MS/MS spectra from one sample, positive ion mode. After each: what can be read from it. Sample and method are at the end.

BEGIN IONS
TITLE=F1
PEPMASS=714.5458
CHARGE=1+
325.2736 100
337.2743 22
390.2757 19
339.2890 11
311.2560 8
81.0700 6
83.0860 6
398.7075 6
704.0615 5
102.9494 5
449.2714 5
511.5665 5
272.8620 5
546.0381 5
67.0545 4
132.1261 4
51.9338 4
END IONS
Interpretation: The ion is C40H77NO7P+. Class: Glycerophospholipids. Estimated probability 1.00.
Peak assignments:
- 390.2757 = C20H41NO4P+
- 339.2890 = C21H39O3+
- 337.2743 = C21H37O3+
- 325.2736 = C20H37O3+
- 83.0860 = C6H11+
- 81.0700 = C6H9+
- 67.0545 = C5H7+

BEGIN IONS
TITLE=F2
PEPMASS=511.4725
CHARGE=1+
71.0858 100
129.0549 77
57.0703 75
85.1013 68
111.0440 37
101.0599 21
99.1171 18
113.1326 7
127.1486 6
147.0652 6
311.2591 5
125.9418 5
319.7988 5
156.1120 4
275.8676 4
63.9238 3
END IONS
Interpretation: The ion is C32H63O4+. Estimated probability 0.98.
Peak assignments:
- 311.2591 = C19H35O3+
- 147.0652 = C6H11O4+
- 129.0549 = C6H9O3+
- 127.1486 = C9H19+
- 113.1326 = C8H17+
- 111.0440 = C6H7O2+
- 101.0599 = C5H9O2+
- 99.1171 = C7H15+
- 85.1013 = C6H13+
- 71.0858 = C5H11+
- 57.0703 = C4H9+

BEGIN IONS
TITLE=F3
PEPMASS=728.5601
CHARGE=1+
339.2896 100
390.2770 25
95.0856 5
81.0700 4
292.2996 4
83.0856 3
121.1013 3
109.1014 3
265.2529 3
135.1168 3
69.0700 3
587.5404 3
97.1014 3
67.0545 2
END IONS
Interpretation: The ion is C41H79NO7P+. Estimated probability 1.00.
Peak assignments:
- 390.2770 = C20H41NO4P+
- 339.2896 = C21H39O3+
- 95.0856 = C7H11+

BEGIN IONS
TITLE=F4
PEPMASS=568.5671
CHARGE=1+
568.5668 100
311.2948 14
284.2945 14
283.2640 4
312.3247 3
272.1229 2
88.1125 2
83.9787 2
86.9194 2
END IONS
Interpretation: The ion is C36H74NO3+. Estimated probability 0.99.
Peak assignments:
- 568.5668 = C36H74NO3+ (precursor)
- 311.2948 = C20H39O2+
- 284.2945 = C18H38NO+
- 283.2640 = C18H35O2+

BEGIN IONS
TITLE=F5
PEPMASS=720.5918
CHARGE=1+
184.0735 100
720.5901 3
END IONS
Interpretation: The ion is C40H83NO7P+. Estimated probability 0.99.
Peak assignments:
- 720.5901 = C40H83NO7P+ (precursor)
- 184.0735 = C5H15NO4P+

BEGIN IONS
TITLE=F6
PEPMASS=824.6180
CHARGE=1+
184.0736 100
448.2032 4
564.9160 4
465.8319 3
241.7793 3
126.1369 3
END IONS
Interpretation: The ion is C47H87NO8P+. Class: Glycerophospholipids. Estimated probability 0.93.
Peak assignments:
- 184.0736 = C5H15NO4P+

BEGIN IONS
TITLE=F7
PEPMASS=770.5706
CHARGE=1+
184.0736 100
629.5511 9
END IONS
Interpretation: The ion is C43H81NO8P+. Class: Glycerophospholipids. Estimated probability 0.99.
Peak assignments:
- 629.5511 = C41H73O4+
- 184.0736 = C5H15NO4P+

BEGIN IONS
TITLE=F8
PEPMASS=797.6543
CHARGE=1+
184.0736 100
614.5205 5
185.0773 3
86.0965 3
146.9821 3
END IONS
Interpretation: [M+H]+ of SM 41:3;O2, C46H89N2O6P. Estimated probability 0.96.
Peak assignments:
- 184.0736 = C5H15NO4P+

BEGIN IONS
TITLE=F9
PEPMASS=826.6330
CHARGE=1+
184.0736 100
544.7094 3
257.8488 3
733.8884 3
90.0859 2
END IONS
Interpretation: The ion is C47H89NO8P+. Estimated probability 0.94.
Peak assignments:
- 184.0736 = C5H15NO4P+

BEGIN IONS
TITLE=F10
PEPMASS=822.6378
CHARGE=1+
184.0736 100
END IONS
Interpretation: Likely formula C48H88NO7P ([M+H]+, ion C48H89NO7P+). Estimated probability 0.92.
Peak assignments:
- 184.0736 = C5H15NO4P+

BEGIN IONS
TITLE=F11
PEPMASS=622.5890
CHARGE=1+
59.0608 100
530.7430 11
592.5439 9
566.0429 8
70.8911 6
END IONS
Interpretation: No annotation.

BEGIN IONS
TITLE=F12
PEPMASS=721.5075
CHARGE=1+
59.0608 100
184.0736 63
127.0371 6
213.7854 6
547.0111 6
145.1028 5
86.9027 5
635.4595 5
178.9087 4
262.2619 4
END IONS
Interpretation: No confident match or formula.

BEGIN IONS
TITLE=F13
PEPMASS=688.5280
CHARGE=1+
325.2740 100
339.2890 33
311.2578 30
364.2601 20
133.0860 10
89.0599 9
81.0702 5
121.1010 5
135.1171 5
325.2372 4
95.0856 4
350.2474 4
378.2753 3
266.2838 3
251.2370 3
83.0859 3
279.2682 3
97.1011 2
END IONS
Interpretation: The ion is C38H75NO7P+. Estimated probability 1.00.
Peak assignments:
- 364.2601 = C22H36O4+•
- 339.2890 = C21H39O3+
- 325.2740 = C20H37O3+
- 325.2372 = C19H33O4+
- 311.2578 = C19H35O3+
- 135.1171 = C10H15+
- 121.1010 = C9H13+
- 81.0702 = C6H9+

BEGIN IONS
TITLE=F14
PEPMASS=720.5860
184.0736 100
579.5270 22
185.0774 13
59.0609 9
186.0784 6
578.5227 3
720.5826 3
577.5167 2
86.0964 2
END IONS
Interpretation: Unassigned.

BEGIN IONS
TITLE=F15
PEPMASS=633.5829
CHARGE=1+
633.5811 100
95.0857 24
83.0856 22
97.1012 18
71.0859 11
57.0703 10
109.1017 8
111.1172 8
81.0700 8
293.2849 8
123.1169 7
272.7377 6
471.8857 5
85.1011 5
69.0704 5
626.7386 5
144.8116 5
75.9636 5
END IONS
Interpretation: Tentative composition C41H77O4+. Estimated probability 0.81.
Peak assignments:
- 633.5811 = C41H77O4+ (precursor)
- 293.2849 = C20H37O+
- 123.1169 = C9H15+
- 111.1172 = C8H15+
- 109.1017 = C8H13+
- 97.1012 = C7H13+
- 95.0857 = C7H11+
- 85.1011 = C6H13+
- 83.0856 = C6H11+
- 81.0700 = C6H9+
- 71.0859 = C5H11+
- 69.0704 = C5H9+
- 57.0703 = C4H9+

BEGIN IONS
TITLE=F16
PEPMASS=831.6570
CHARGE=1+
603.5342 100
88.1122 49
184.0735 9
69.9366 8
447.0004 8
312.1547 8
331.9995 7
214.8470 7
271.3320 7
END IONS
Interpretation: Not annotated.

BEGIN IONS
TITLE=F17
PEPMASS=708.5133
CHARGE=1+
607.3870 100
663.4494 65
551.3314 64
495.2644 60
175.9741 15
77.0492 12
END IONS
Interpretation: Not annotated.

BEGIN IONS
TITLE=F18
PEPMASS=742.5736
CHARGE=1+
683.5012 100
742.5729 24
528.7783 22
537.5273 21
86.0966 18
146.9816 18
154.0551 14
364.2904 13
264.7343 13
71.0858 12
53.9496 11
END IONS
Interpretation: The ion is C40H82NNaO7P+. Another ion of the same compound would help confirm this. Estimated probability 0.96.
Peak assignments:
- 742.5729 = C40H82NNaO7P+ (precursor)
- 683.5012 = C37H73NaO7P+
- 146.9816 = C2H5NaO4P+
- 86.0966 = C5H12N+
- 71.0858 = C5H11+

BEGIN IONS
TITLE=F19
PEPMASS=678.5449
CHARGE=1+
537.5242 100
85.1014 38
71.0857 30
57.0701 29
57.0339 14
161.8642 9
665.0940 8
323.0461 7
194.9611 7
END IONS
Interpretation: The ion is C37H77NO7P+. Class: Glycerophospholipids. Estimated probability 0.97.
Peak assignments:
- 537.5242 = C35H69O3+
- 85.1014 = C6H13+
- 71.0857 = C5H11+
- 57.0701 = C4H9+
- 57.0339 = C3H5O+

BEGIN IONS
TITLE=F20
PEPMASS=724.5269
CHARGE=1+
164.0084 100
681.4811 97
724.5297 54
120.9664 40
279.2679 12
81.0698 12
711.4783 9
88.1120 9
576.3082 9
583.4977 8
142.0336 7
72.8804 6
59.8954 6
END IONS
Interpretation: [M+Na]+ of PE O-34:2, C39H76NO7P. Another ion of the same compound would help confirm this. Estimated probability 0.91.
Peak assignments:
- 724.5297 = C39H76NNaO7P+ (precursor)
- 681.4811 = C37H71NaO7P+
- 279.2679 = C19H35O+
- 164.0084 = C2H8NNaO4P+
- 88.1120 = C5H14N+
- 81.0698 = C6H9+

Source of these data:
Source: Homo sapiens
Mass spectrometer: Thermo Q Exactive Orbitrap
Genotype: THEM6 knockout 1 (CRISPR)
Strain: 22Rv1
Extract: butanol-methanol 1:1
Material: prostate cancer cells
Run details: chromatography: Reversed phase; Acquity CSH C18 (100 x 2.1mm, 1.7um); condition: 22rv1_T6_KO1
Study: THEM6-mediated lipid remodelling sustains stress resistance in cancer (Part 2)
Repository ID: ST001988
